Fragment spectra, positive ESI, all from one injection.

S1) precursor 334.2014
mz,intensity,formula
105.0337,23,
105.0699,70,C8H9+
143.0340,84,C6H7O4+ (loss of C13H21N)
157.1017,32,
171.1167,24,
175.1482,53,C13H19+ (loss of C6H9NO4)
176.1565,21,
201.0910,20,
225.1639,36,
227.1796,40,C17H23+ (loss of C2H5NO4)
243.1744,67,C17H23O+ (loss of C2H5NO3)
253.1593,35,
271.1691,121,C18H23O2+ (loss of CH5NO2)
281.1537,32,
299.1639,117,C19H23O3+ (loss of H2O + NH3)
317.1748,999,C19H25O4+ (loss of NH3)
334.2035,52,C19H28NO4+ (precursor)
Interpretation: Ion C19H28NO4+, likely [M+NH4]+ of C19H24O4; structure open. It comes off at 9.5 min.

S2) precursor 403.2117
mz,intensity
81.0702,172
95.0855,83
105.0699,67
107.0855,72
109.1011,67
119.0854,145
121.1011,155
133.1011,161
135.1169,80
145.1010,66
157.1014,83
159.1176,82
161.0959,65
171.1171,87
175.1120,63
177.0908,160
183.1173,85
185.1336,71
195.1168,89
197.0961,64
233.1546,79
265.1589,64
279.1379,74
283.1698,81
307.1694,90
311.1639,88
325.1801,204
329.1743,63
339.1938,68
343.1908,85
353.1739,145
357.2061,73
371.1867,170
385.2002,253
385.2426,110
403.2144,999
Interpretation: No annotation. It comes off at 9.5 min.

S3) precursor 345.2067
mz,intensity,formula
95.0856,21,
157.0650,20,
157.1014,30,
171.0806,86,C12H11O+ (loss of C9H18O3)
203.1067,999,C13H15O2+ (loss of C8H14O2)
215.1073,41,C14H15O2+ (loss of C7H14O2)
227.1432,77,C16H19O+ (loss of C5H10O3)
229.1229,31,
243.1752,24,
267.1743,42,C19H23O+ (loss of C2H6O3)
285.1848,133,C19H25O2+ (loss of C2H4O2)
299.2001,20,
327.1949,27,
345.2058,333,C21H29O4+ (precursor)
Interpretation: Ion C21H29O4+, likely [M+H]+ of C21H28O4; structure open. Likely class: Prenol lipids. It comes off at 9.6 min.
Chance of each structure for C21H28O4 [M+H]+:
  0.38 Methyl 15-hydroxy-7-oxodehydroabietate, COC(=O)C1(C)CCCC2(C)c3ccc(C(C)(C)O)cc3C(=O)CC12
  0.27 COC(=O)C1(C)CCCC2(C)c3cc(OC)c(C(C)=O)cc3CCC12
  0.05 COC(=O)C1(C)CCCC2(C)c3cc(O)c(C(C)C)cc3C(=O)CC12
  0.30 something else

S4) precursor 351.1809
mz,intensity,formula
83.0494,683,C5H7O+
95.0857,149,C7H11+
107.0855,196,C8H11+
109.1014,177,C8H13+
121.1011,184,C9H13+
133.1013,154,C10H13+
135.0809,238,C9H11O+
137.0963,192,C9H13O+
145.1011,258,C11H13+
147.1170,259,C11H15+
149.0961,204,C10H13O+
157.1015,164,C12H13+ (loss of C7H14O6)
161.0965,171,C11H13O+ (loss of C8H14O5)
161.1331,291,C12H17+ (loss of C7H10O6)
163.1116,176,C11H15O+ (loss of C8H12O5)
167.0706,882,C9H11O3+ (loss of C10H16O3)
171.1168,157,C13H15+ (loss of C6H12O6)
177.0911,220,C11H13O2+ (loss of C8H14O4)
181.0861,294,C10H13O3+ (loss of C9H14O3)
185.1331,148,C14H17+ (loss of C5H10O6)
189.1271,210,C13H17O+ (loss of C6H10O5)
191.1064,271,C12H15O2+ (loss of C7H12O4)
207.1379,147,C13H19O2+ (loss of C6H8O4)
219.1018,600,C13H15O3+ (loss of C6H12O3)
231.1380,186,C15H19O2+ (loss of C4H8O4)
237.1124,223,C13H17O4+ (loss of C6H10O2)
251.1279,999,C14H19O4+ (loss of C5H8O2)
259.1334,217,C16H19O3+ (loss of C3H8O3)
273.1473,262,
273.1848,185,C18H25O2+ (loss of CH2O4)
291.1592,176,C17H23O4+ (loss of C2H4O2)
301.1433,537,C18H21O4+ (loss of CH6O2)
319.1544,231,C18H23O5+ (loss of CH4O)
333.1683,198,
333.2064,185,
351.1799,812,C19H27O6+ (precursor)
Interpretation: Ion formula C19H27O6+; adduct and structure open. It comes off at 9.6 min.

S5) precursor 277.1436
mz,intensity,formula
81.0701,28,
95.0855,56,C7H11+ (loss of C9H10O4)
105.0700,53,C8H9+ (loss of C8H12O4)
107.0856,50,C8H11+ (loss of C8H10O4)
119.0856,61,C9H11+ (loss of C7H10O4)
121.1012,54,C9H13+ (loss of C7H8O4)
131.0855,23,
133.1011,50,C10H13+ (loss of C6H8O4)
135.1168,50,C10H15+ (loss of C6H6O4)
137.0960,190,C9H13O+ (loss of C7H8O3)
145.1005,40,
147.1171,25,
149.0235,999,C8H5O3+ (loss of C8H16O)
157.1016,64,C12H13+ (loss of C4H8O4)
159.1167,53,C12H15+ (loss of C4H6O4)
161.0963,50,C11H13O+ (loss of C5H8O3)
161.1327,27,
171.1166,28,
173.1325,25,
175.0757,40,C11H11O2+ (loss of C5H10O2)
175.1116,51,C12H15O+ (loss of C4H6O3)
189.0913,27,
189.1274,29,
193.1589,173,C13H21O+ (loss of C3O3)
199.1482,24,
203.1076,92,C13H15O2+ (loss of C3H6O2)
203.1432,24,
217.1230,99,C14H17O2+ (loss of C2H4O2)
217.1585,24,
231.1377,51,C15H19O2+ (loss of CH2O2)
231.1744,69,
235.1695,58,
245.1171,66,C15H17O3+ (loss of CH4O)
259.1338,50,C16H19O3+ (loss of H2O)
259.1690,120,
277.1432,228,C16H21O4+ (precursor)
Interpretation: Ion formula C16H21O4+; adduct and structure open. Likely class: Benzene and substituted derivatives. It comes off at 9.6 min.

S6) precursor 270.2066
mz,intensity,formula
79.0544,74,C6H7+ (loss of C9H21NO3)
81.0701,434,C6H9+ (loss of C9H19NO3)
83.0857,270,C6H11+ (loss of C9H17NO3)
85.0649,47,C5H9O+ (loss of C10H19NO2)
91.0542,41,C7H7+ (loss of C8H21NO3)
93.0700,181,C7H9+ (loss of C8H19NO3)
95.0856,388,C7H11+ (loss of C8H17NO3)
97.0648,134,C6H9O+ (loss of C9H19NO2)
97.1012,224,C7H13+ (loss of C8H15NO3)
105.0701,40,
107.0856,363,C8H11+ (loss of C7H17NO3)
109.1012,143,C8H13+ (loss of C7H15NO3)
111.0805,126,C7H11O+ (loss of C8H17NO2)
119.0856,53,C9H11+ (loss of C6H17NO3)
121.1012,258,C9H13+ (loss of C6H15NO3)
123.1169,70,C9H15+ (loss of C6H13NO3)
125.0962,76,C8H13O+ (loss of C7H15NO2)
131.0856,138,C10H11+ (loss of C5H17NO3)
133.1012,43,C10H13+ (loss of C5H15NO3)
135.1168,86,C10H15+ (loss of C5H13NO3)
147.1169,65,C11H15+ (loss of C4H13NO3)
149.1325,85,C11H17+ (loss of C4H11NO3)
163.1482,999,C12H19+ (loss of C3H9NO3)
173.1326,481,C13H17+ (loss of C2H11NO3)
175.1481,91,C13H19+ (loss of C2H9NO3)
181.1588,572,C12H21O+ (loss of C3H7NO2)
191.1431,127,C13H19O+ (loss of C2H9NO2)
192.1747,69,C13H22N+ (loss of C2H6O3)
209.1538,88,C13H21O2+ (loss of C2H7NO)
210.1853,95,C13H24NO+ (loss of C2H4O2)
213.1849,94,C13H25O2+ (loss of C2H3NO)
220.1692,32,
227.1645,45,C13H23O3+ (loss of C2H5N)
238.1803,587,C14H24NO2+ (loss of CH4O)
241.1797,38,
259.1903,879,
Interpretation: Ion formula C15H28NO3+; adduct and structure open. It comes off at 9.6 min.

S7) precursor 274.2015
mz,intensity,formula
81.0700,65,C6H9+ (loss of C8H19NO4)
83.0856,27,
93.0699,27,
95.0856,99,C7H11+ (loss of C7H17NO4)
97.0649,26,
105.0700,62,C8H9+ (loss of C6H19NO4)
107.0856,34,
109.0649,23,
109.1014,22,
119.0857,87,C9H11+ (loss of C5H17NO4)
121.1013,37,
123.0805,71,C8H11O+ (loss of C6H17NO3)
133.1011,73,C10H13+ (loss of C4H15NO4)
135.1169,35,
137.1325,67,C10H17+ (loss of C4H11NO4)
147.1169,86,C11H15+ (loss of C3H13NO4)
161.1326,470,C12H17+ (loss of C2H11NO4)
165.1278,42,C11H17O+ (loss of C3H11NO3)
171.1170,91,C13H15+ (loss of CH13NO4)
179.1431,361,C12H19O+ (loss of C2H9NO3)
189.1274,218,C13H17O+ (loss of CH11NO3)
207.1381,681,C13H19O2+ (loss of CH9NO2)
211.1694,58,C13H23O2+ (loss of CH5NO2)
221.1535,34,
225.1485,131,C13H21O3+ (loss of CH7NO)
239.1643,471,C14H23O3+ (loss of H2O + NH3)
243.1592,999,C13H23O4+ (loss of CH5N)
257.1747,147,C14H25O4+ (loss of NH3)
Interpretation: Ion formula C14H28NO4+; adduct and structure open. It comes off at 9.6 min.

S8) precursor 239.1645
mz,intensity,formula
81.0701,350,C6H9+ (loss of C8H14O3)
83.0857,132,C6H11+ (loss of C8H12O3)
85.0649,253,C5H9O+ (loss of C9H14O2)
91.0543,271,C7H7+ (loss of C7H16O3)
93.0699,295,C7H9+ (loss of C7H14O3)
95.0856,493,C7H11+ (loss of C7H12O3)
97.0652,110,C6H9O+ (loss of C8H14O2)
100.1120,112,
105.0337,117,C7H5O+ (loss of C7H18O2)
105.0701,248,C8H9+ (loss of C6H14O3)
107.0857,234,C8H11+ (loss of C6H12O3)
109.0648,154,C7H9O+ (loss of C7H14O2)
109.1015,314,C8H13+ (loss of C6H10O3)
111.0804,112,C7H11O+ (loss of C7H12O2)
119.0856,369,C9H11+ (loss of C5H12O3)
121.1013,178,C9H13+ (loss of C5H10O3)
123.0805,348,C8H11O+ (loss of C6H12O2)
123.1169,141,C9H15+ (loss of C5H8O3)
133.1012,354,C10H13+ (loss of C4H10O3)
137.0960,243,C9H13O+ (loss of C5H10O2)
141.0912,221,C8H13O2+ (loss of C6H10O)
147.1169,316,C11H15+ (loss of C3H8O3)
161.1328,534,C12H17+ (loss of C2H6O3)
165.0913,165,C10H13O2+ (loss of C4H10O)
165.1275,349,C11H17O+ (loss of C3H6O2)
171.1171,174,C13H15+ (loss of CH8O3)
175.1483,190,C13H19+ (loss of CH2O2 + H2O)
176.1519,132,
179.1431,405,C12H19O+ (loss of C2H4O2)
189.1274,369,C13H17O+ (loss of CH6O2)
193.1588,413,C13H21O+ (loss of CH2O2)
193.1783,118,
207.1383,999,C13H19O2+ (loss of CH4O)
211.1884,159,
221.1539,306,C14H21O2+ (loss of H2O)
239.1637,444,C14H23O3+ (precursor)
Interpretation: Ion formula C14H23O3+; adduct and structure open. Possibly an in-source product of S7. It comes off at 9.6 min.

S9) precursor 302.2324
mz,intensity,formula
81.0701,123,C6H9+
83.0856,32,
85.0648,119,C5H9O+
93.0700,96,C7H9+
95.0856,155,C7H11+
97.1012,33,
99.0806,38,
107.0857,85,C8H11+ (loss of C8H21NO4)
109.0650,36,
109.1013,82,C8H13+ (loss of C8H19NO4)
113.0598,78,C6H9O2+ (loss of C10H23NO2)
119.0852,37,
121.1013,101,C9H13+ (loss of C7H19NO4)
123.0802,38,
123.1167,85,C9H15+ (loss of C7H17NO4)
127.1118,86,C8H15O+ (loss of C8H17NO3)
133.1014,102,C10H13+ (loss of C6H19NO4)
147.1171,38,
149.1329,37,
151.1123,37,
157.1011,32,
159.1166,38,
163.1487,39,
177.1279,32,
189.1633,99,C14H21+ (loss of C2H11NO4)
199.1482,30,
217.1587,82,C15H21O+ (loss of CH11NO3)
224.1518,97,
225.1850,86,C14H25O2+ (loss of C2H7NO2)
235.1694,408,C15H23O2+ (loss of CH9NO2)
239.2005,78,C15H27O2+ (loss of CH5NO2)
249.1843,153,C16H25O2+ (loss of 2 H2O + NH3)
253.1801,999,C15H25O3+ (loss of CH7NO)
259.1902,122,C14H27O4+ (loss of C2H5N)
267.1956,216,C16H27O3+ (loss of H2O + NH3)
285.2058,85,C16H29O4+ (loss of NH3)
Interpretation: Ion formula C16H32NO4+; adduct and structure open. It comes off at 9.6 min.

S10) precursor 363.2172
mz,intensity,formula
93.0701,53,C7H9+
95.0856,69,C7H11+
107.0856,69,C8H11+
115.0755,66,C6H11O2+
119.0860,48,C9H11+
133.1013,68,C10H13+
145.1012,48,C11H13+
149.0961,131,C10H13O+
157.1017,50,C12H13+
159.1168,89,C12H15+
161.0962,79,C11H13O+
171.1168,64,C13H15+ (loss of C8H16O5)
173.1328,45,C13H17+ (loss of C8H14O5)
183.1175,55,C14H15+ (loss of C7H16O5)
187.1121,54,C13H15O+ (loss of C8H16O4)
191.1073,49,C12H15O2+ (loss of C9H16O3)
197.1330,48,C15H17+ (loss of C6H14O5)
201.1273,56,C14H17O+ (loss of C7H14O4)
211.1124,44,
215.1071,47,C14H15O2+ (loss of C7H16O3)
225.1639,80,C17H21+ (loss of C4H10O5)
243.1744,57,C17H23O+ (loss of C4H8O4)
257.1534,52,C17H21O2+ (loss of C4H10O3)
257.1897,57,C18H25O+ (loss of C3H6O4)
267.1746,63,C19H23O+ (loss of C2H8O4)
271.1328,49,
271.1691,98,C18H23O2+ (loss of C3H8O3)
285.1844,390,C19H25O2+ (loss of C2H6O3)
295.1685,44,C20H23O2+ (loss of CH8O3)
303.1587,55,C18H23O4+ (loss of C3H8O)
303.1956,110,C19H27O3+ (loss of C2H4O2)
313.1799,132,C20H25O3+ (loss of CH6O2)
317.2111,48,C20H29O3+ (loss of CH2O2)
331.1903,999,C20H27O4+ (loss of CH4O)
345.2058,641,C21H29O4+ (loss of H2O)
363.2167,225,C21H31O5+ (precursor)
Interpretation: Ion C21H31O5+, likely [M+H]+ of C21H30O5; structure open. It comes off at 9.6 min.

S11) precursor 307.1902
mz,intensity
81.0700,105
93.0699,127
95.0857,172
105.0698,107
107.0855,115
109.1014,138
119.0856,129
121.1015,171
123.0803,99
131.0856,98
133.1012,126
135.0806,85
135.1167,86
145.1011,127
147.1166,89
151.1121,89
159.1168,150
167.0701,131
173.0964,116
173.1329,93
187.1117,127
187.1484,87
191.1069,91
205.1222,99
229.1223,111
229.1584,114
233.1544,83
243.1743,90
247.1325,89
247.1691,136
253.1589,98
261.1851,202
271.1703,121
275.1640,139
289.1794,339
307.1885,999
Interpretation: Unassigned. It comes off at 9.7 min.

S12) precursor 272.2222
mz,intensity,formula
79.0543,37,
81.0701,100,C6H9+ (loss of C9H21NO3)
83.0858,59,C6H11+ (loss of C9H19NO3)
85.0649,82,C5H9O+ (loss of C10H21NO2)
93.0700,68,C7H9+ (loss of C8H21NO3)
95.0856,150,C7H11+ (loss of C8H19NO3)
97.0650,70,C6H9O+ (loss of C9H21NO2)
97.1011,27,
105.0697,46,C8H9+ (loss of C7H21NO3)
107.0857,82,C8H11+ (loss of C7H19NO3)
109.1013,100,C8H13+ (loss of C7H17NO3)
111.0804,31,
119.0857,94,C9H11+ (loss of C6H19NO3)
121.1012,113,C9H13+ (loss of C6H17NO3)
123.1166,29,
131.0859,42,C10H11+ (loss of C5H19NO3)
133.1012,60,C10H13+ (loss of C5H17NO3)
135.1168,144,C10H15+ (loss of C5H15NO3)
137.0962,59,C9H13O+ (loss of C6H17NO2)
145.1014,84,C11H13+ (loss of C4H17NO3)
147.1171,48,C11H15+ (loss of C4H15NO3)
149.1325,35,
159.1172,51,C12H15+ (loss of C3H15NO3)
161.1327,149,C12H17+ (loss of C3H13NO3)
163.1480,24,
173.1323,34,
177.1637,58,C13H21+ (loss of C2H9NO3)
191.1794,84,C14H23+ (loss of CH7NO3)
195.1380,64,C12H19O2+ (loss of C3H11NO)
201.1638,264,C15H21+ (loss of H9NO3)
209.1902,99,C14H25O+ (loss of CH5NO2)
219.1748,150,C15H23O+ (loss of 2 H2O + NH3)
237.1851,999,C15H25O2+ (loss of H2O + NH3)
240.1957,68,C14H26NO2+ (loss of CH4O)
255.1603,29,
255.1955,424,C15H27O3+ (loss of NH3)
Interpretation: Ion C15H30NO3+, likely [M+NH4]+ of C15H26O3; structure open. It comes off at 9.7 min.

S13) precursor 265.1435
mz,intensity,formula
81.0700,56,C6H9+ (loss of C9H12O4)
93.0699,44,C7H9+ (loss of C8H12O4)
95.0856,59,C7H11+ (loss of C8H10O4)
107.0856,43,C8H11+ (loss of C7H10O4)
109.1014,57,C8H13+ (loss of C7H8O4)
115.0756,30,
121.0286,103,C7H5O2+ (loss of C8H16O2)
121.1013,47,C9H13+ (loss of C6H8O4)
123.1170,33,
133.1012,35,
135.1169,35,
145.1015,38,
147.1167,31,
149.0599,890,C9H9O2+ (loss of C6H12O2)
159.1170,33,
161.1327,34,
163.1119,26,
177.0906,29,
187.1483,29,
205.1224,973,C13H17O2+ (loss of C2H4O2)
233.1174,999,C14H17O3+ (loss of CH4O)
247.1695,36,
Interpretation: Ion C15H21O4+, likely [M+H]+ of C15H20O4; structure open. Likely class: Organooxygen compounds. It comes off at 9.7 min.
Chance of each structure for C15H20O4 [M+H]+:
  0.44 methyl 6-(4-ethoxyphenyl)-6-oxohexanoate, CCOc1ccc(C(=O)CCCCC(=O)OC)cc1
  0.56 something else

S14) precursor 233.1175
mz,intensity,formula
93.0702,41,C7H9+ (loss of C7H8O3)
95.0855,75,C7H11+ (loss of C7H6O3)
100.0758,51,
105.0331,135,C7H5O+ (loss of C7H12O2)
105.0702,61,C8H9+ (loss of C6H8O3)
107.0855,135,C8H11+ (loss of C6H6O3)
119.0852,51,C9H11+ (loss of C5H6O3)
121.0284,170,C7H5O2+ (loss of C7H12O)
121.1010,125,C9H13+ (loss of C5H4O3)
131.0862,112,C10H11+ (loss of C4H6O3)
133.0652,69,C9H9O+ (loss of C5H8O2)
133.1019,47,C10H13+ (loss of C4H4O3)
135.0809,38,
143.0865,45,C11H11+ (loss of C3H6O3)
145.1014,199,C11H13+ (loss of C3H4O3)
147.0807,46,C10H11O+ (loss of C4H6O2)
147.1165,51,C11H15+ (loss of C3H2O3)
149.0600,999,C9H9O2+ (loss of C5H8O)
157.1022,43,C12H13+ (loss of C2H4O3)
159.0804,79,C11H11O+ (loss of C3H6O2)
159.1169,197,C12H15+ (loss of C2H2O3)
168.9459,58,
173.0964,257,C12H13O+ (loss of C2H4O2)
173.1322,202,
175.1116,44,C12H15O+ (loss of C2H2O2)
177.0911,43,C11H13O2+ (loss of C3H4O)
177.1277,42,C12H17O+ (loss of C2O2)
187.1116,168,C13H15O+ (loss of CH2O2)
187.1483,149,
191.1068,72,C12H15O2+ (loss of C2H2O)
201.0909,52,C13H13O2+ (loss of CH4O)
205.1229,807,C13H17O2+ (loss of CO)
215.1067,128,C14H15O2+ (loss of H2O)
215.1425,135,
215.1798,72,
233.1171,431,C14H17O3+ (precursor)
Interpretation: Ion formula C14H17O3+; adduct and structure open. Co-elutes with S13, which gives this ion as a fragment: possibly formed in the source. It comes off at 9.7 min.

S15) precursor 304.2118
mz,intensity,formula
81.0701,76,C6H9+
83.0493,29,
95.0856,39,
107.0855,32,
111.0441,159,C6H7O2+ (loss of C9H23NO3)
123.1168,56,C9H15+ (loss of C6H15NO5)
135.1169,30,
145.1012,48,C11H13+ (loss of C4H17NO5)
149.1326,62,C11H17+ (loss of C4H13NO5)
159.1169,62,C12H15+ (loss of C3H15NO5)
167.1432,306,C11H19O+ (loss of C4H11NO4)
169.1012,26,
177.1275,85,C12H17O+ (loss of C3H13NO4)
187.1118,46,C13H15O+ (loss of C2H15NO4)
195.1380,179,C12H19O2+ (loss of C3H11NO3)
205.1225,145,C13H17O2+ (loss of C2H13NO3)
223.1330,300,C13H19O3+ (loss of C2H11NO2)
241.1435,999,C13H21O4+ (loss of C2H9NO)
255.1591,281,C14H23O4+ (loss of CH7NO)
Interpretation: Ion C15H30NO5+, likely [M+NH4]+ of C15H26O5; structure open. It comes off at 9.7 min.

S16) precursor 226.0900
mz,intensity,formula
77.0387,34,
81.0337,23,
95.0492,172,C6H7O+ (loss of C5H9NOS)
105.0448,24,
114.9563,30,
141.0005,999,C6H5O2S+ (loss of C5H11N)
161.9696,42,
170.0269,25,
184.0428,910,C8H10NO2S+ (loss of C3H6)
226.0890,40,C11H16NO2S+ (precursor)
Interpretation: Ion C11H16NO2S+, likely [M+H]+ of C11H15NO2S; structure open. Likely class: Benzene and substituted derivatives. It comes off at 9.7 min.
Chance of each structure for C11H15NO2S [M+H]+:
  0.16 N-pent-4-en-2-ylbenzenesulfonamide, C=CCC(C)NS(=O)(=O)c1ccccc1
  0.84 something else

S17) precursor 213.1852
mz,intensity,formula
79.0545,127,C6H7+ (loss of C7H18O2)
81.0701,739,C6H9+ (loss of C7H16O2)
83.0857,272,C6H11+ (loss of C7H14O2)
85.0649,376,C5H9O+ (loss of C8H16O)
88.0758,118,
93.0699,255,C7H9+ (loss of C6H16O2)
95.0856,477,C7H11+ (loss of C6H14O2)
97.0650,79,C6H9O+ (loss of C7H16O)
97.1013,233,C7H13+ (loss of C6H12O2)
99.0804,145,C6H11O+ (loss of C7H14O)
107.0855,342,C8H11+ (loss of C5H14O2)
109.1013,210,C8H13+ (loss of C5H12O2)
111.0805,71,C7H11O+ (loss of C6H14O)
111.1169,62,C8H15+ (loss of C5H10O2)
113.0960,99,C7H13O+ (loss of C6H12O)
121.1011,370,
123.1168,338,C9H15+ (loss of C4H10O2)
125.0961,51,C8H13O+ (loss of C5H12O)
129.0479,21,
135.1169,268,C10H15+ (loss of C3H10O2)
137.1324,79,C10H17+ (loss of C3H8O2)
139.1116,37,C9H15O+ (loss of C4H10O)
145.0424,53,
149.1325,70,C11H17+ (loss of C2H8O2)
151.1479,25,
153.0914,26,
153.1273,24,
153.1461,38,
163.1115,18,
163.1481,221,C12H19+ (loss of CH6O2)
171.1172,25,
177.1640,261,C13H21+ (loss of 2 H2O)
181.1228,23,
181.1586,142,C12H21O+ (loss of CH4O)
195.1744,160,C13H23O+ (loss of H2O)
213.1849,999,C13H25O2+ (precursor)
Interpretation: Ion C13H25O2+, likely [M+H]+ of C13H24O2; structure open. It comes off at 9.7 min.

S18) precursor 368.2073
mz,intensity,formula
203.1432,27,
227.1431,50,C16H19O+ (loss of C3H11NO5)
231.1380,77,C15H19O2+ (loss of C4H11NO4)
245.1539,37,
255.1381,149,C17H19O2+ (loss of C2H11NO4)
273.1485,267,C17H21O3+ (loss of C2H9NO3)
291.1588,117,C17H23O4+ (loss of C2H7NO2)
301.1426,22,
319.1541,999,C18H23O5+ (loss of CH7NO)
333.2069,23,
337.1646,345,C18H25O6+ (loss of CH5N)
351.1805,493,C19H27O6+ (loss of NH3)
351.2132,23,
368.2089,188,C19H30NO6+ (precursor)
Interpretation: Ion C19H30NO6+, likely [M+NH4]+ of C19H26O6; structure open. It comes off at 9.7 min.

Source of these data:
Source given for the study: environmental samples
Mass spectrometer: Q Exactive
Study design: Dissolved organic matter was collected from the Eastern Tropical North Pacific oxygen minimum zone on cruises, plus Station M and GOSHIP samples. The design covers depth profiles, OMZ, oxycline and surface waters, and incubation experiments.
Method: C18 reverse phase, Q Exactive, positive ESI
Extract: solid phase extraction (PPL), methanol
Material: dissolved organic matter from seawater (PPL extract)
Title: Lab ETNP 2017 and 2018
Keywords: DOM, marine metabolomes
